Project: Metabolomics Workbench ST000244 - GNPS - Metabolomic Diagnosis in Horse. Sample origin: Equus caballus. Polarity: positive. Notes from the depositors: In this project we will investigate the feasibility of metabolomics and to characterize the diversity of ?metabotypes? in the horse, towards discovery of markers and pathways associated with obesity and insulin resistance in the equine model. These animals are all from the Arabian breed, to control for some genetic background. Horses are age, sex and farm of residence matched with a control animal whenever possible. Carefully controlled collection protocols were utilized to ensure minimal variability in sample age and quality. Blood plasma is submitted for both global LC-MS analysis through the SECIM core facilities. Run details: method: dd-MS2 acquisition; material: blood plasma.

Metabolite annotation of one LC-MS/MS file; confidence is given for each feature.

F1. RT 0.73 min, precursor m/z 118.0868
53.0395|10 (C4H5+ loss of CH7NO2)
57.0345|13 (C3H5O+ loss of C2H7NO)
58.0660|14 (C3H8N+ loss of C2H4O2)
59.0739|12
60.0453|9 (C2H6NO+ loss of C3H6O)
69.0344|62 (C4H5O+ loss of CH7NO)
70.0378|7
71.0500|26 (C4H7O+ loss of CH5NO)
72.0816|5 (C4H10N+ loss of CH2O2)
73.0293|43 (C3H5O2+ loss of C2H7N)
81.0343|8
98.9847|5
99.0447|16
118.0868|100 (C5H12NO2+ (precursor))
Call: The ion is C5H12NO2+. Estimated probability 0.99.

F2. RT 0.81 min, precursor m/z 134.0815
58.0661|29 (C3H8N+ loss of C2H4O3)
70.0661|25 (C4H8N+ loss of CH2O2 + H2O)
71.0501|14 (C4H7O+ loss of CH5NO2)
74.0246|24 (C2H4NO2+ loss of C3H8O)
88.0765|100 (C4H10NO+ loss of CH2O2)
89.0798|5
116.0712|7 (C5H10NO2+ loss of H2O)
134.0816|13 (C5H12NO3+ (precursor))
Call: C5H12NO3+; most likely C5H11NO3 as [M+H]+. No structure assigned. Likely class: Carboxylic acids and derivatives. Estimated probability 0.97.
Chance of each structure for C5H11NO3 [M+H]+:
- 2-amino-4-hydroxypentanoic acid, CC(O)CC(N)C(=O)O (0.13)
- CCC(O)C(N)C(=O)O (0.04)
- 2-Amino-4-hydroxy-3-methylbutanoic acid, CC(CO)C(N)C(=O)O (0.04)
- NC(CCCO)C(=O)O (0.04)
- not listed (0.75)

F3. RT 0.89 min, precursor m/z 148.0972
67.0552|11 (C5H7+ loss of CH7NO3)
74.0245|7 (C2H4NO2+ loss of C4H10O)
84.0816|82 (C5H10N+ loss of CH2O2 + H2O)
84.9605|27
85.0656|100 (C5H9O+ loss of CH5NO2)
86.0690|5
101.0176|11
102.0920|66 (C5H12NO+ loss of CH2O2)
102.9710|4
130.0867|10 (C6H12NO2+ loss of H2O)
148.0972|14 (C6H14NO3+ (precursor))
Call: The ion is C6H14NO3+. Estimated probability 1.00.

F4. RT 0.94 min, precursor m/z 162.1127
60.0818|21 (C3H10N+)
84.9605|3
85.0293|4 (C4H5O2+ loss of C3H11NO)
102.0920|5 (C5H12NO+ loss of C2H4O2)
103.0397|24 (C4H7O3+ loss of C3H9N)
162.1129|100 (C7H16NO3+ (precursor))
Call: The ion is C7H16NO3+. Estimated probability 1.00.

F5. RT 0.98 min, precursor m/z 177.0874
56.0505|28 (C3H6N+)
70.0661|25 (C4H8N+)
71.0694|25
102.0557|100 (C4H8NO2+ loss of C2H5NO2)
103.0591|5
112.0763|17
113.0797|42
113.9643|7
115.9799|4
116.0713|5 (C5H10NO2+ loss of CH3NO2)
117.0747|5
131.0820|7 (C5H11N2O2+ loss of CH2O2)
131.9747|12
177.0879|7 (C6H13N2O4+ (precursor))
Call: C6H13N2O4+; most likely C6H12N2O4 as [M+H]+. No structure assigned. Estimated probability 1.00.
Chance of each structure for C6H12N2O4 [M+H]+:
- Ethylenediaminediacetic acid, O=C(O)CNCCNCC(=O)O (0.46)
- Glycyl-dl-threonine, CC(O)C(NC(=O)CN)C(=O)O (0.05)
- 2-amino-4-(carboxymethylamino)butanoic acid, NC(CCNCC(=O)O)C(=O)O (in silico) (0.03)
- not listed (0.46)

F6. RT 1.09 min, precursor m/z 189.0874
56.0505|16 (C3H6N+)
58.0661|8 (C3H8N+)
70.0660|5 (C4H8N+)
86.0609|6 (C4H8NO+)
88.0402|4 (C3H6NO2+)
102.0557|100 (C4H8NO2+ loss of C3H5NO2)
114.0555|4 (C5H8NO2+ loss of C2H5NO2)
132.0660|18 (C5H10NO3+ loss of C2H3NO)
143.0818|6 (C6H11N2O2+ loss of CH2O2)
189.0875|15 (C7H13N2O4+ (precursor))
Call: The ion is C7H13N2O4+. May be an in-source fragment. Estimated probability 1.00.

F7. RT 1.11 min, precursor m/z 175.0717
56.9657|6
84.0452|100 (C4H6NO+ loss of C2H5NO3)
102.0558|5 (C4H8NO2+ loss of C2H3NO2)
112.0399|18 (C5H6NO2+ loss of CH5NO2)
112.0763|18
130.0503|47 (C5H8NO3+ loss of CH3NO)
139.0394|28
140.0345|5 (C6H6NO3+ loss of H2O + NH3)
148.0447|16
152.0289|8
158.0452|10 (C6H8NO4+ loss of NH3)
166.0256|7
Call: The ion is C6H11N2O4+. Likely class: Carboxylic acids and derivatives. Estimated probability 1.00.

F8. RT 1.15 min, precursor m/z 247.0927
74.0609|6 (C3H8NO+)
84.0453|5 (C4H6NO+)
86.0609|6 (C4H8NO+)
88.0401|13 (C3H6NO2+)
102.0556|14 (C4H8NO2+)
114.0556|19 (C5H8NO2+)
116.0711|6 (C5H10NO2+)
130.0503|10 (C5H8NO3+)
132.0660|96 (C5H10NO3+)
158.0449|8 (C6H8NO4+ loss of C3H7NO2)
160.0609|100 (C6H10NO4+ loss of C3H5NO2)
188.0793|9
Call: The ion is C9H15N2O6+. Likely class: Carboxylic acids and derivatives. Estimated probability 1.00.
Chance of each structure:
- O=C(O)CN(CO)CCN(CC(=O)O)CC(=O)O as [M+H-H2O]+ (0.17)
- C=[N+](CCN(CC(=O)O)CC(=O)O)CC(=O)O as [M]+ (0.06)
- not listed (0.77)

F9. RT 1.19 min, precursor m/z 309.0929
84.0817|4 (C5H10N+)
86.0608|5 (C4H8NO+)
88.0401|8 (C3H6NO2+)
114.0556|12 (C5H8NO2+)
130.0868|29 (C6H12NO2+)
132.0660|77 (C5H10NO3+)
160.0609|100 (C6H10NO4+)
Call: C10H17N2O9+; most likely C10H16N2O9 as [M+H]+. No structure assigned. Likely class: Carboxylic acids and derivatives. Estimated probability 0.97.
Chance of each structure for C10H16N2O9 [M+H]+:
- O=C(O)CN(CC[N+]([O-])(CC(=O)O)CC(=O)O)CC(=O)O (in silico) (0.18)
- O=C(O)CN(CCN(CC(=O)O)C(O)C(=O)O)CC(=O)O (0.14)
- not listed (0.68)

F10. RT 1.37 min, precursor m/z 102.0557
56.0505|5 (C3H6N+ loss of CH2O2)
56.9658|18
57.0345|14 (C3H5O+ loss of CH3NO)
84.0452|8 (C4H6NO+ loss of H2O)
84.9605|48
85.0292|100 (C4H5O2+ loss of NH3)
86.0325|4
102.0556|12 (C4H8NO2+ (precursor))
Call: The ion is C4H8NO2+. Estimated probability 0.95.

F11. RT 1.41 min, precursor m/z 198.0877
84.9605|16
95.0611|46 (C5H7N2+)
109.0766|100 (C6H9N2+ loss of C2H3NO3)
136.0874|52 (C7H10N3+ loss of CH2O3)
137.0955|16 (C7H11N3+•)
153.9806|6
174.9855|16
Call: C8H12N3O3+; most likely C8H11N3O3 as [M+H]+. No structure assigned. Estimated probability 0.92.

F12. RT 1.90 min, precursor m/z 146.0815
55.0553|31 (C4H7+ loss of C2H5NO3)
70.0661|43 (C4H8N+ loss of C2H4O3)
82.0660|41 (C5H8N+ loss of CH2O2 + H2O)
100.0765|100 (C5H10NO+ loss of CH2O2)
101.0797|5
110.0607|66 (C6H8NO+ loss of 2 H2O)
128.0199|5
128.0712|47 (C6H10NO2+ loss of H2O)
146.0816|25 (C6H12NO3+ (precursor))
Call: C6H12NO3+; most likely C6H11NO3 as [M+H]+. No structure assigned. Estimated probability 0.96.

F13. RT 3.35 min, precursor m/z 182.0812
91.0548|5 (C7H7+ loss of C2H5NO3)
119.0495|19 (C8H7O+ loss of CH5NO2)
123.0443|38 (C7H7O2+ loss of C2H5NO)
136.0758|100 (C8H10NO+ loss of CH2O2)
137.0793|7
147.0441|18 (C9H7O2+ loss of H2O + NH3)
165.0547|38 (C9H9O3+ loss of NH3)
Call: Neutral formula C9H11NO3 ([M+H]+); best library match Tyrosine, SMILES O=C(O)C(N)Cc1ccc(O)cc1.

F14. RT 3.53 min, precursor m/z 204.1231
60.0817|18 (C3H10N+ protonated trimethylamine)
85.0291|100 (C4H5O2+ acylcarnitine marker)
145.0497|16 (C6H9O4+ loss of C3H9N)
204.1233|31 (C9H18NO4+ (precursor))
Call: Acetylcarnitine, C9H18NO4, [M]+, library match (level 2). SMILES CC(=O)OC(CC(=O)O)C[N+](C)(C)C Shorthand CAR 2:0.

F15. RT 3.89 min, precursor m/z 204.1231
60.0816|21 (C3H10N+)
72.9377|7
84.9604|14
85.0291|100 (C4H5O2+)
113.9640|31
131.9745|25
145.0497|11 (C6H9O4+ loss of C3H9N)
186.9653|10
204.1233|32 (C9H18NO4+ (precursor))
Call: The ion is C9H18NO4+. Estimated probability 0.98.

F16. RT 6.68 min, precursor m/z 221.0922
90.9773|10
100.0399|5 (C4H6NO2+)
130.0655|14 (C9H8N+ loss of C2H5NO3)
132.0447|6 (C8H6NO+ loss of C3H7NO2)
157.0765|6 (C10H9N2+ loss of CH2O2 + H2O)
158.0604|34 (C10H8NO+ loss of CH5NO2)
158.0812|4
174.9854|5
175.0869|100 (C10H11N2O+ loss of CH2O2)
176.0907|9
221.0919|11 (C11H13N2O3+ (precursor))
Call: C11H13N2O3+; most likely C11H12N2O3 as [M+H]+. No structure assigned. Estimated probability 0.94.
Chance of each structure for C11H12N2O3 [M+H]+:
- Oxindolylalanine, NC(CC1C(=O)Nc2ccccc21)C(=O)O (0.40)
- O=C(O)C1CC2c3ccccc3NOC2N1 (0.04)
- 2-(3-amino-2-oxo-3,4-dihydro-1H-quinolin-4-yl)acetic acid, NC1C(=O)Nc2ccccc2C1CC(=O)O (0.04)
- O=C(O)C1CC2(O)c3ccccc3NC2N1 (0.03)
- not listed (0.49)

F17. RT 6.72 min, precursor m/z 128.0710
55.0552|54 (C4H7+ loss of C2H3NO2)
72.0816|100 (C4H10N+ loss of C2O2)
82.0658|8 (C5H8N+ loss of CH2O2)
100.0763|81 (C5H10NO+ loss of CO)
105.0037|7
128.0710|6 (C6H10NO2+ (precursor))
Call: The ion is C6H10NO2+. Likely class: Carboxylic acids and derivatives. Estimated probability 1.00.
Chance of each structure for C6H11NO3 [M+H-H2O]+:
- N-Isobutyrylglycine, CC(C)C(=O)NCC(=O)O (0.06)
- 2-formamido-3-methylbutanoic acid, CC(C)C(NC=O)C(=O)O (0.04)
- not listed (0.90)

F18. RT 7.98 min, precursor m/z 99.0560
56.9659|52
57.0457|100 (C2H5N2+ loss of C2H2O)
87.0049|27
99.0559|93 (C4H7N2O+ (precursor))
Call: C4H7N2O+; most likely C4H6N2O as [M+H]+. No structure assigned. Estimated probability 0.94.
Chance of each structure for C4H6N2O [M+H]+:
- 3,5-dimethyl-1,2,4-oxadiazole, Cc1noc(C)n1 (0.12)
- not listed (0.88)

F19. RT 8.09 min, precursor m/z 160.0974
56.9658|37
58.0298|6 (C2H4NO+)
69.0708|100 (C5H9+ loss of C2H5NO3)
72.0453|7 (C3H6NO+ loss of C4H8O2)
83.9765|7
86.0973|84 (C5H12N+ loss of C2H2O3)
97.9921|9
113.9644|11
114.0920|92 (C6H12NO+ loss of CH2O2)
116.0026|5
124.0526|7
131.9746|8
132.1025|5 (C6H14NO2+ loss of CO)
138.0500|15
Call: C7H14NO3+; most likely C7H13NO3 as [M+H]+. No structure assigned. Estimated probability 0.99.
Chance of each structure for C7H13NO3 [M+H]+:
- 2-formamido-3-methylpentanoic acid, CCC(C)C(NC=O)C(=O)O (0.32)
- 2-formamido-4-methylpentanoic acid, CC(C)CC(NC=O)C(=O)O (0.12)
- not listed (0.56)

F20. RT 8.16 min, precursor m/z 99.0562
55.0551|6
56.9658|47
57.0457|100 (C2H5N2+ loss of C2H2O)
74.0743|6
87.0049|14
88.0237|8
99.0560|100 (C4H7N2O+ (precursor))
Call: C4H7N2O+; most likely C4H6N2O as [M+H]+. No structure assigned. Estimated probability 0.93.
Chance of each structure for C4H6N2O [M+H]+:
- 3,5-dimethyl-1,2,4-oxadiazole, Cc1noc(C)n1 (0.12)
- not listed (0.88)

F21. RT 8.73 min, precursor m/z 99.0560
56.9656|18
57.0456|100 (C2H5N2+ loss of C2H2O)
58.0295|6 (C2H4NO+ loss of C2H3N)
87.0044|5
99.0559|84 (C4H7N2O+ (precursor))
Call: C4H7N2O+; most likely C4H6N2O as [M+H]+. No structure assigned. Estimated probability 0.95.
Chance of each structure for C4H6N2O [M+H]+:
- 3,5-dimethyl-1,2,4-oxadiazole, Cc1noc(C)n1 (0.12)
- not listed (0.88)

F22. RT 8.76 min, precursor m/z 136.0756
91.0548|100 (C7H7+ loss of CH3NO)
92.0582|6
119.0494|54 (C8H7O+ loss of NH3)
120.0527|5
136.0757|65 (C8H10NO+ (precursor))
Call: The ion is C8H10NO+. Estimated probability 1.00.

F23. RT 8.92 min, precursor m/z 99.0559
56.9656|20
57.0456|100 (C2H5N2+ loss of C2H2O)
87.0042|6
88.0239|5
99.0558|84 (C4H7N2O+ (precursor))
Call: C4H7N2O+; most likely C4H6N2O as [M+H]+. No structure assigned. Estimated probability 0.95.
Chance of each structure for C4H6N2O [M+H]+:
- 3,5-dimethyl-1,2,4-oxadiazole, Cc1noc(C)n1 (0.12)
- not listed (0.88)

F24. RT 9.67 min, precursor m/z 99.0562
56.9657|8
57.0458|100 (C2H5N2+ loss of C2H2O)
58.0298|5 (C2H4NO+ loss of C2H3N)
99.0560|90 (C4H7N2O+ (precursor))
Call: C4H7N2O+; most likely C4H6N2O as [M+H]+. No structure assigned. Estimated probability 0.95.
Chance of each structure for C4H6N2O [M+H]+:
- 3,5-dimethyl-1,2,4-oxadiazole, Cc1noc(C)n1 (0.12)
- not listed (0.88)

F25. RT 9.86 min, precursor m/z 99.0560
56.9657|6
57.0457|100 (C2H5N2+ loss of C2H2O)
99.0558|84 (C4H7N2O+ (precursor))
Call: C4H7N2O+; most likely C4H6N2O as [M+H]+. No structure assigned. Estimated probability 0.95.
Chance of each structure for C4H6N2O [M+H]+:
- 3,5-dimethyl-1,2,4-oxadiazole, Cc1noc(C)n1 (0.12)
- not listed (0.88)

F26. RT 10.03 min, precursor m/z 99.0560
56.9657|7
57.0457|100 (C2H5N2+ loss of C2H2O)
99.0560|87 (C4H7N2O+ (precursor))
Call: C4H7N2O+; most likely C4H6N2O as [M+H]+. No structure assigned. Estimated probability 0.95.
Chance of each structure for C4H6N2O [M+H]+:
- 3,5-dimethyl-1,2,4-oxadiazole, Cc1noc(C)n1 (0.12)
- not listed (0.88)

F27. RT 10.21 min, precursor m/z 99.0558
56.9656|13
57.0457|100 (C2H5N2+ loss of C2H2O)
99.0559|88 (C4H7N2O+ (precursor))
Call: C4H7N2O+; most likely C4H6N2O as [M+H]+. No structure assigned. Estimated probability 0.95.
Chance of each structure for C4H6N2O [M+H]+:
- 3,5-dimethyl-1,2,4-oxadiazole, Cc1noc(C)n1 (0.12)
- not listed (0.88)

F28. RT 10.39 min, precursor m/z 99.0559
56.9656|6
57.0456|100 (C2H5N2+ loss of C2H2O)
99.0558|89 (C4H7N2O+ (precursor))
Call: C4H7N2O+; most likely C4H6N2O as [M+H]+. No structure assigned. Estimated probability 0.95.
Chance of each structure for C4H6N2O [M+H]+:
- 3,5-dimethyl-1,2,4-oxadiazole, Cc1noc(C)n1 (0.12)
- not listed (0.88)

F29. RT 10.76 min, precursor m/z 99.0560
56.9658|4
57.0456|100 (C2H5N2+ loss of C2H2O)
99.0559|84 (C4H7N2O+ (precursor))
Call: C4H7N2O+; most likely C4H6N2O as [M+H]+. No structure assigned. Estimated probability 0.95.
Chance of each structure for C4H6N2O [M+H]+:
- 3,5-dimethyl-1,2,4-oxadiazole, Cc1noc(C)n1 (0.12)
- not listed (0.88)

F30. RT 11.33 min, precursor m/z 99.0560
57.0456|100 (C2H5N2+ loss of C2H2O)
99.0558|81 (C4H7N2O+ (precursor))
Call: C4H7N2O+; most likely C4H6N2O as [M+H]+. No structure assigned. Estimated probability 0.94.
Chance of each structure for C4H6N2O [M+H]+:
- 3,5-dimethyl-1,2,4-oxadiazole, Cc1noc(C)n1 (0.12)
- not listed (0.88)
